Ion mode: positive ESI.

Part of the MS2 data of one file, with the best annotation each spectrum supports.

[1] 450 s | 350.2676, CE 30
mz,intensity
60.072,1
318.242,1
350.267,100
Composition C19H37NNaO3+; not identified further. This ion alone may not settle the call. (p = 0.98)

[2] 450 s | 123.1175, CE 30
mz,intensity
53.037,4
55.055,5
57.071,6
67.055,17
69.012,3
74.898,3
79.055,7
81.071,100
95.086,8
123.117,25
Fragments: 95.086 C7H11+, 81.071 C6H9+, 79.055 C6H7+, 67.055 C5H7+, 57.071 C4H9+, 55.055 C4H7+. Composition C9H15+; not identified further. (p = 1.00)

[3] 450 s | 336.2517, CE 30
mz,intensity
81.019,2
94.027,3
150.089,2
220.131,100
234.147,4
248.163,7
Composition C18H35NNaO3+; not identified further. This ion alone may not settle the call. (p = 0.97)

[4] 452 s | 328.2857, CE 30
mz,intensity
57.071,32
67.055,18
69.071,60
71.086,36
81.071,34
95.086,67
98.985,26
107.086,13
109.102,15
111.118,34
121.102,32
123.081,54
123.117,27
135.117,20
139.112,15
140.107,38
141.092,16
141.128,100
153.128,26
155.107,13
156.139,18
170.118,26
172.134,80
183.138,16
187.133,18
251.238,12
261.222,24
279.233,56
Fragments: 172.134 C9H18NO2+, 141.128 C9H17O+. Composition C19H38NO3+; not identified further. (p = 1.00)

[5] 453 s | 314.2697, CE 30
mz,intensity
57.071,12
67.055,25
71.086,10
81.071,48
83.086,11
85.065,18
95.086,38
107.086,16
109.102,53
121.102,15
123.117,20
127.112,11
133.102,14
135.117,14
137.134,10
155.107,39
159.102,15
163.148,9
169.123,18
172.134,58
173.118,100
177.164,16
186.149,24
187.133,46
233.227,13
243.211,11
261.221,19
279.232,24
Peaks explained: 173.118 C9H17O3+, 172.134 C9H18NO2+. Composition C18H36NO3+; not identified further. (p = 1.00)

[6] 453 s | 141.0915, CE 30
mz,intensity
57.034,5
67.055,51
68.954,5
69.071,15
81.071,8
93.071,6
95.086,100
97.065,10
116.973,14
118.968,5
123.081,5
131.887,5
Assigned ions: 95.086 C7H11+, 67.055 C5H7+. Composition C8H13O2+; not identified further. (p = 1.00) May be an in-source fragment of 4.

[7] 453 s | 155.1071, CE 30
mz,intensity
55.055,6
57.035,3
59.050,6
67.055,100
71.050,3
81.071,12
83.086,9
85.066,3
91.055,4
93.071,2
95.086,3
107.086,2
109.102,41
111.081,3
Main product ions: 109.102 C8H13+, 67.055 C5H7+. Composition C9H15O2+; not identified further. (p = 1.00) May be an in-source fragment of 5.

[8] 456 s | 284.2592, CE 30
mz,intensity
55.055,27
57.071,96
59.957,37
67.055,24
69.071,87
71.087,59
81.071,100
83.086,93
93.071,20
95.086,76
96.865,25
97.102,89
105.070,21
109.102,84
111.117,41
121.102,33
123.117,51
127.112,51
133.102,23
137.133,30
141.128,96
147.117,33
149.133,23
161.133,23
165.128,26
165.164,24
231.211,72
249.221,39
Assigned ions: 81.071 C6H9+, 57.071 C4H9+. Composition C17H34NO2+; not identified further. (p = 0.99)
